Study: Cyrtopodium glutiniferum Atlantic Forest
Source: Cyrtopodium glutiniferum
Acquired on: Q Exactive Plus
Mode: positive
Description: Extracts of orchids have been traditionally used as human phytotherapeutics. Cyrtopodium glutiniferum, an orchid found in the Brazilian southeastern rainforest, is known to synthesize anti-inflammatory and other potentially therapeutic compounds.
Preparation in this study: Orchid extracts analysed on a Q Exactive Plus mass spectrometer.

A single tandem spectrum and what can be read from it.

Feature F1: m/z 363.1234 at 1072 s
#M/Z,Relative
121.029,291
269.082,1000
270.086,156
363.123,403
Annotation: Likely formula C22H18O5 ([M+H]+, ion C22H19O5+). Estimated probability 0.96.
Peak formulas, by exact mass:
  m/z 121.029 C7H5O2+
  m/z 269.082 C16H13O4+ (C6H6O lost)
  m/z 363.123 precursor
Possible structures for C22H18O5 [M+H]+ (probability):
  0.06 COc1cc(O)c2c(c1C(=O)c1ccc(O)cc1)CCc1cc(O)ccc1-2
  0.05 COc1cc(O)c(C(=O)c2ccc(O)cc2)c2c1-c1ccc(O)cc1CC2
  0.89 none of these
